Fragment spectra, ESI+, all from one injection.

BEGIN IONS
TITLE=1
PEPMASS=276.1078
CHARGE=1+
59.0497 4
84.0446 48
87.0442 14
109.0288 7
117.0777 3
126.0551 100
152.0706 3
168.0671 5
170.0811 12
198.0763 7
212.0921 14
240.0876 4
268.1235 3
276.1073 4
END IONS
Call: The ion is C11H18NO7+. Estimated probability 1.00. Eluted at 2.8 min.
Peak assignments: 84.0446 = C4H6NO+ (loss of C7H12O6); 87.0442 = C4H7O2+ (loss of C7H11NO5); 109.0288 = C6H5O2+ (loss of C5H13NO5); 126.0551 = C6H8NO2+ (loss of C5H10O5); 170.0811 = C8H12NO3+ (loss of C3H6O4); 198.0763 = C9H12NO4+ (loss of C2H6O3); 212.0921 = C10H14NO4+ (loss of CH2O2 + H2O); 240.0876 = C11H14NO5+ (loss of 2 H2O); 276.1073 = precursor

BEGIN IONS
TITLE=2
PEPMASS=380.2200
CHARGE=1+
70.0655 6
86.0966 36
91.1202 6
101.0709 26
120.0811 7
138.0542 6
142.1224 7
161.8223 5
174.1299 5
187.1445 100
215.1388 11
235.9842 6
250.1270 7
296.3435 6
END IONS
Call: C19H30N3O5+; most likely C19H29N3O5 as [M+H]+. No structure assigned. Likely class: Polypeptides. Estimated probability 0.96. Eluted at 2.8 min.
Peak assignments: 70.0655 = C4H8N+; 86.0966 = C5H12N+; 101.0709 = C4H9N2O+; 120.0811 = C8H10N+; 138.0542 = C7H8NO2+; 142.1224 = C8H16NO+; 187.1445 = C9H19N2O2+ (loss of C10H11NO3); 215.1388 = C10H19N2O3+ (loss of C9H11NO2)
Chance of each structure for C19H29N3O5 [M+H]+: Thr-Ile-Phe, CCC(C)C(NC(=O)C(N)C(C)O)C(=O)NC(Cc1ccccc1)C(=O)O: 0.44; Thr-Leu-Phe, CC(C)CC(NC(=O)C(N)C(C)O)C(=O)NC(Cc1ccccc1)C(=O)O: 0.07; none of these: 0.49

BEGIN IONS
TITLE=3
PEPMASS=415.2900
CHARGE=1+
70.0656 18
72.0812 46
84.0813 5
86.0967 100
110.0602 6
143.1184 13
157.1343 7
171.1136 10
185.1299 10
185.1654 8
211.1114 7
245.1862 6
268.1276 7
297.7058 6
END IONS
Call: C20H39N4O5+; most likely C20H38N4O5 as [M+H]+. No structure assigned. Likely class: Polypeptides. Estimated probability 0.96. Eluted at 3.0 min.
Peak assignments: 70.0656 = C4H8N+; 72.0812 = C4H10N+; 84.0813 = C5H10N+; 86.0967 = C5H12N+; 110.0602 = C6H8NO+; 143.1184 = C7H15N2O+; 157.1343 = C8H17N2O+; 171.1136 = C8H15N2O2+; 185.1654 = C10H21N2O+; 211.1114 = C15H15O+; 245.1862 = C12H25N2O3+ (loss of C8H14N2O2)

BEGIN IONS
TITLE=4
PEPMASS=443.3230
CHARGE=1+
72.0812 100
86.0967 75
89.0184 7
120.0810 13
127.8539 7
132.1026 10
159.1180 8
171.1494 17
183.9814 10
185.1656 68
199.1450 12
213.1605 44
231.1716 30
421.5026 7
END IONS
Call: C22H43N4O5+; most likely C22H42N4O5 as [M+H]+. No structure assigned. Estimated probability 0.97. Eluted at 3.2 min.
Peak assignments: 72.0812 = C4H10N+; 86.0967 = C5H12N+; 120.0810 = C8H10N+; 132.1026 = C6H14NO2+; 159.1180 = C12H15+; 171.1494 = C9H19N2O+; 185.1656 = C10H21N2O+; 199.1450 = C10H19N2O2+; 213.1605 = C11H21N2O2+
Chance of each structure for C22H42N4O5 [M+H]+: CC(C)CC(NC(=O)C(NC(=O)C(CC(C)C)NC(=O)C(N)C(C)C)C(C)C)C(=O)O: 0.11; none of these: 0.89

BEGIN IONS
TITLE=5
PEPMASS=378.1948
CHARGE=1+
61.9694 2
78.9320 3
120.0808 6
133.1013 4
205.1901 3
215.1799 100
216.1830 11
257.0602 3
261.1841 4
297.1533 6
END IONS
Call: Unknown. Eluted at 3.3 min.

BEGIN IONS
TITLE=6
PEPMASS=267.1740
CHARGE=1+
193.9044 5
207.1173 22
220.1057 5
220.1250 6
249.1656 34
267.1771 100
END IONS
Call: Not annotated. Eluted at 3.5 min.

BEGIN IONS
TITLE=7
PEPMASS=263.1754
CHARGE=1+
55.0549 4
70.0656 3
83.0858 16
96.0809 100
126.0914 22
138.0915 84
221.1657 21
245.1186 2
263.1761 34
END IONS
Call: Ion formula probably C15H23N2O2+. Estimated probability 0.58. Eluted at 3.5 min.
Peak assignments: 83.0858 = C6H11+ (loss of C9H12N2O2); 96.0809 = C6H10N+ (loss of C9H13NO2); 126.0914 = C7H12NO+ (loss of C8H11NO); 138.0915 = C8H12NO+ (loss of C7H11NO); 221.1657 = C13H21N2O+ (loss of C2H2O); 263.1761 = precursor

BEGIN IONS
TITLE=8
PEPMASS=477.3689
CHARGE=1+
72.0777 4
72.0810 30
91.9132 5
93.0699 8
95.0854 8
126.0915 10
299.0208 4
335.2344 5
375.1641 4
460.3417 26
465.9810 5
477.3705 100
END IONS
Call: The ion is C28H49N2O4+. Estimated probability 0.93. Eluted at 3.8 min.
Peak assignments: 72.0810 = C4H10N+; 93.0699 = C7H9+; 95.0854 = C7H11+; 126.0915 = C7H12NO+; 335.2344 = C19H31N2O3+ (loss of C9H18O); 460.3417 = C28H46NO4+ (loss of NH3); 477.3705 = precursor

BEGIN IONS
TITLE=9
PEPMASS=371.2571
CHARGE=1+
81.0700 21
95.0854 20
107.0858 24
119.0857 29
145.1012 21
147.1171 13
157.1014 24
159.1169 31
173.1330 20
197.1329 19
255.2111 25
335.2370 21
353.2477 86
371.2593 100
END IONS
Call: Level 3: related to the [M+H-2H2O]+ ion of 1beta,3alpha,7alpha-Trihydroxy-5beta-cholan-24-oic Acid, CC(CCC(=O)O)C1CCC2C3C(O)CC4CC(O)CC(O)C4(C)C3CCC12C, with -H2 (-2.0157 Da). (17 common, 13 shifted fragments) That gives C24H35O3+. The link is tentative. Eluted at 3.9 min.
Peak assignments: 95.0854 = C7H11+; 107.0858 = C8H11+; 119.0857 = C9H11+; 145.1012 = C11H13+; 147.1171 = C11H15+; 157.1014 = C12H13+; 159.1169 = C12H15+; 173.1330 = C13H17+ (loss of C11H18O3); 197.1329 = C15H17+ (loss of C9H18O3); 255.2111 = C19H27+ (loss of C5H8O3); 335.2370 = C24H31O+ (loss of 2 H2O); 353.2477 = C24H33O2+ (loss of H2O); 371.2593 = precursor

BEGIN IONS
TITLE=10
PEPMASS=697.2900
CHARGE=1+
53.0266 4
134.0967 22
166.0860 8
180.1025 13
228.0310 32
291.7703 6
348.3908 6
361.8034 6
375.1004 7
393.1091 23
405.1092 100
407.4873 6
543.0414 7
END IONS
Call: No confident match or formula. Eluted at 4.0 min.

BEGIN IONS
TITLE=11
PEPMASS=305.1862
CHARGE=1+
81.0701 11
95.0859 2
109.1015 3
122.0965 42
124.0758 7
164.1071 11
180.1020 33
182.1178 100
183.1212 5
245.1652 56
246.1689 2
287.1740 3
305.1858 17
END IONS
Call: Ion C17H25N2O3+; neutral C17H24N2O3, RDBE 7; structure open. Eluted at 4.0 min.
Peak assignments: 81.0701 = C6H9+; 122.0965 = C8H12N+ (loss of C9H13NO3); 124.0758 = C7H10NO+ (loss of C10H15NO2); 164.1071 = C10H14NO+ (loss of C7H11NO2); 180.1020 = C10H14NO2+ (loss of C7H11NO); 182.1178 = C10H16NO2+ (loss of C7H9NO); 245.1652 = C15H21N2O+ (loss of C2H4O2); 305.1858 = precursor

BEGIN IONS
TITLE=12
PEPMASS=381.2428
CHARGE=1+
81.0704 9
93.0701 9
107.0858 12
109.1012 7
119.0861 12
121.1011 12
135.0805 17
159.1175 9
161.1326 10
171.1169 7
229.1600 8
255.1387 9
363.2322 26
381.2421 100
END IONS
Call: Ion formula probably C25H33O3+. Estimated probability 0.81. Eluted at 4.2 min.
Peak assignments: 81.0704 = C6H9+; 93.0701 = C7H9+; 107.0858 = C8H11+; 109.1012 = C8H13+; 119.0861 = C9H11+; 121.1011 = C9H13+; 135.0805 = C9H11O+; 159.1175 = C12H15+; 161.1326 = C12H17+; 171.1169 = C13H15+; 255.1387 = C17H19O2+ (loss of C8H14O); 363.2322 = C25H31O2+ (loss of H2O); 381.2421 = precursor

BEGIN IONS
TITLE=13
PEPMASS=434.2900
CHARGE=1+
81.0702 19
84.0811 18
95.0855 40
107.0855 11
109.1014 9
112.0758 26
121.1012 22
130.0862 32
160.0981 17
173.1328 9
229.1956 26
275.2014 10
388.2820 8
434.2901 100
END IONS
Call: The ion is C25H40NO5+. Estimated probability 0.99. Eluted at 4.3 min.
Peak assignments: 81.0702 = C6H9+; 84.0811 = C5H10N+; 95.0855 = C7H11+; 107.0855 = C8H11+; 109.1014 = C8H13+; 112.0758 = C6H10NO+; 121.1012 = C9H13+; 130.0862 = C6H12NO2+; 173.1328 = C13H17+; 229.1956 = C17H25+; 275.2014 = C18H27O2+ (loss of C7H13NO3); 434.2901 = precursor

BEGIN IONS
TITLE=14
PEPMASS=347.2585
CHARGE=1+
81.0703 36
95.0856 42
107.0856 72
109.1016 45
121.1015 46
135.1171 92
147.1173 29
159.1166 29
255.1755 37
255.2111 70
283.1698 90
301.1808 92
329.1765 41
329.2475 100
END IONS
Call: The ion is C22H35O3+. Likely class: Steroids and steroid derivatives. Estimated probability 1.00. Eluted at 4.5 min.
Peak assignments: 81.0703 = C6H9+; 95.0856 = C7H11+; 107.0856 = C8H11+; 109.1016 = C8H13+; 121.1015 = C9H13+; 135.1171 = C10H15+; 147.1173 = C11H15+; 159.1166 = C12H15+ (loss of C10H20O3); 255.2111 = C19H27+ (loss of C3H8O3); 329.2475 = C22H33O2+ (loss of H2O)

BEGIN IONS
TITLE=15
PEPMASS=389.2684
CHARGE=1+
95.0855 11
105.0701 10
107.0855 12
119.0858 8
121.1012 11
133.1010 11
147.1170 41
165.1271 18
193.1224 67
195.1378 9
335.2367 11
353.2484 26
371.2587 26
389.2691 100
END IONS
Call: Level 3: related to the [M+H-H2O]+ ion of Deoxycholic acid, CC(CCC(=O)O)C1CCC2C3CCC4CC(O)CCC4(C)C3CC(O)C12C, with +O -H2 (+13.9793 Da). 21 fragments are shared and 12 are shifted. That gives C24H37O4+. The scaffold is a hypothesis. Eluted at 5.0 min.
Peak assignments: 95.0855 = C7H11+; 105.0701 = C8H9+; 107.0855 = C8H11+; 119.0858 = C9H11+; 121.1012 = C9H13+; 133.1010 = C10H13+; 147.1170 = C11H15+; 193.1224 = C12H17O2+ (loss of C12H20O2); 335.2367 = C24H31O+ (loss of 3 H2O); 353.2484 = C24H33O2+ (loss of 2 H2O); 371.2587 = C24H35O3+ (loss of H2O); 389.2691 = precursor

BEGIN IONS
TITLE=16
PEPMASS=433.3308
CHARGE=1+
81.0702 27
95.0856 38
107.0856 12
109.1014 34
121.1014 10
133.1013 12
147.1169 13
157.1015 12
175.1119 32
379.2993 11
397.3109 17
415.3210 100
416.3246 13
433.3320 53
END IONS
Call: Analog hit: Deoxycholic acid | CC(CCC(=O)O)C1CCC2C3CCC4CC(O)CCC4(C)C3CC(O)C12C | [M+H-H2O]+ | delta +58.0419 | +C3H6O. (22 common, 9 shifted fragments) That gives C27H45O4+. The formula is firmer than the structure. Eluted at 5.0 min.
Peak assignments: 81.0702 = C6H9+; 95.0856 = C7H11+; 107.0856 = C8H11+; 109.1014 = C8H13+; 121.1014 = C9H13+; 133.1013 = C10H13+; 147.1169 = C11H15+; 157.1015 = C12H13+; 379.2993 = C27H39O+ (loss of 3 H2O); 397.3109 = C27H41O2+ (loss of 2 H2O); 415.3210 = C27H43O3+ (loss of H2O); 433.3320 = precursor

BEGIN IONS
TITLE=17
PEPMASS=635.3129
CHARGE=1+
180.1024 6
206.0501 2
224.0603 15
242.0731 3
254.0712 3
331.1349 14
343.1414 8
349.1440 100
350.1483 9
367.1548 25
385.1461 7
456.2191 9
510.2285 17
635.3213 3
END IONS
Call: No confident match or formula. Eluted at 5.2 min.

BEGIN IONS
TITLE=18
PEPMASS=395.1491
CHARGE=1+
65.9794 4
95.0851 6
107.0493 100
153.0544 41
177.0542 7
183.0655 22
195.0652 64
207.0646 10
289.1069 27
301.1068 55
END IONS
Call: The ion is C23H23O6+. Likely class: Diarylheptanoids. Estimated probability 1.00. Eluted at 5.6 min.
Peak assignments: 95.0851 = C7H11+; 107.0493 = C7H7O+; 153.0544 = C8H9O3+; 177.0542 = C10H9O3+; 183.0655 = C9H11O4+; 195.0652 = C10H11O4+; 207.0646 = C11H11O4+ (loss of C12H12O2); 289.1069 = C16H17O5+ (loss of C7H6O); 301.1068 = C17H17O5+ (loss of C6H6O)

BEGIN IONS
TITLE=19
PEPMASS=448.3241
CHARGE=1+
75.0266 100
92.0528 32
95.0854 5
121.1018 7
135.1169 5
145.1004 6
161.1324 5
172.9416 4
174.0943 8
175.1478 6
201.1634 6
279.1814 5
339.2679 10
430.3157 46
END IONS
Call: Ion formula probably C27H46NO2S+. Estimated probability 0.84. Eluted at 5.8 min.
Peak assignments: 75.0266 = C3H7S+; 92.0528 = C3H10NS+; 95.0854 = C7H11+; 121.1018 = C9H13+; 135.1169 = C10H15+; 145.1004 = C11H13+; 161.1324 = C12H17+; 174.0943 = C8H16NOS+; 175.1478 = C13H19+; 201.1634 = C15H21+; 339.2679 = C24H35O+ (loss of C3H11NOS); 430.3157 = C27H44NOS+ (loss of H2O)

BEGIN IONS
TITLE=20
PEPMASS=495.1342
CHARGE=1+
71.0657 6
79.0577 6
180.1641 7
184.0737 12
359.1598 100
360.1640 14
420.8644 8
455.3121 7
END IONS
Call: No annotation. Eluted at 6.1 min.

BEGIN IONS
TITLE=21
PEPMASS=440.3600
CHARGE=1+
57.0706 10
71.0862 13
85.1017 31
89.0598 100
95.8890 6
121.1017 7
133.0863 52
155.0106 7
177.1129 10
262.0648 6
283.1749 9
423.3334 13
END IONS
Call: C22H50NO7+; most likely C22H46O7 as [M+NH4]+. No structure assigned. Likely class: Organooxygen compounds. Estimated probability 0.95. Eluted at 6.3 min.
Peak assignments: 57.0706 = C4H9+; 71.0862 = C5H11+; 85.1017 = C6H13+; 89.0598 = C4H9O2+; 121.1017 = C9H13+; 133.0863 = C6H13O3+; 177.1129 = C8H17O4+; 283.1749 = C12H27O7+ (loss of C10H23N); 423.3334 = C22H47O7+ (loss of NH3)
Chance of each structure for C22H46O7 [M+NH4]+: CCCCCCCCCCOCCOCCOCCOCCOCCOCCO: 0.45; CC(C)CCCCCCCOCCOCCOCCOCCOCCOCCO: 0.06; none of these: 0.49

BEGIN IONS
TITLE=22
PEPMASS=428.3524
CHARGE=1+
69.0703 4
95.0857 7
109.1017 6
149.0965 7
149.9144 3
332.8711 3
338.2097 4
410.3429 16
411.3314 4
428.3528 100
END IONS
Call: The ion is C28H46NO2+. Estimated probability 0.98. Eluted at 6.5 min.
Peak assignments: 69.0703 = C5H9+; 95.0857 = C7H11+; 109.1017 = C8H13+; 149.0965 = C10H13O+; 410.3429 = C28H44NO+ (loss of H2O); 428.3528 = precursor
Chance of each structure for C28H45NO2 [M+H]+: CC1CCC2(C)C(C1)C(=O)CC1C3CCC4C(CN5CC(C)CCC5C4(C)O)C3CC12: 0.09; C=C(CCC(C)C1CC(O)N=C2C3=C(CCC21C)C1(C)CCC(O)CC1CC3)C(C)C: 0.07; C=C(CCC(C)C1C(O)CN=C2C3=C(CCC21C)C1(C)CCC(O)CC1CC3)C(C)C: 0.05; none of these: 0.79

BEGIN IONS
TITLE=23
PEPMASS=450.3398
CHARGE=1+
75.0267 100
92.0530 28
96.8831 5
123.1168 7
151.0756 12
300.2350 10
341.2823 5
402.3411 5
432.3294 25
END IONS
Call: C27H48NO2S+; most likely C27H47NO2S as [M+H]+. No structure assigned. Likely class: Steroids and steroid derivatives. Estimated probability 0.97. Eluted at 6.9 min.
Peak assignments: 75.0267 = C3H7S+; 92.0530 = C3H10NS+; 123.1168 = C9H15+; 151.0756 = C9H11O2+; 300.2350 = C17H34NOS+ (loss of C10H14O); 432.3294 = C27H46NOS+ (loss of H2O)
Chance of each structure for C27H47NO2S [M+H]+: CSCCNC(=O)CCC(C)C1CCC2C3CCC4CC(O)CCC4(C)C3CCC12C (in silico): 0.21; none of these: 0.79

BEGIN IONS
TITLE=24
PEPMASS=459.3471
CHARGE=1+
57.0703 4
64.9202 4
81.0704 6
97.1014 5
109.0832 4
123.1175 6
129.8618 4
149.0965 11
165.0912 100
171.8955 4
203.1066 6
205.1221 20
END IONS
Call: The ion is C29H47O4+. Likely class: Prenol lipids. Estimated probability 1.00. Eluted at 7.9 min.
Peak assignments: 81.0704 = C6H9+; 97.1014 = C7H13+; 123.1175 = C9H15+; 149.0965 = C10H13O+; 165.0912 = C10H13O2+; 203.1066 = C13H15O2+; 205.1221 = C13H17O2+

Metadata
Sample origin: Rattus norvegicus
Acquired on: Q Exactive
Preparation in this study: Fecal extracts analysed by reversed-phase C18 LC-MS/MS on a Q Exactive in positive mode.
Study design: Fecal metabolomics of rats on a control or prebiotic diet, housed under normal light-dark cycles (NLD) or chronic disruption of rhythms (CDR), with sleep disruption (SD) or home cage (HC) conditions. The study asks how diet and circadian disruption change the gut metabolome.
Treatment: prebiotic diet
Material: feces
Setting: normal light-dark cycle
Project: ONR Primary - Rat - fecal
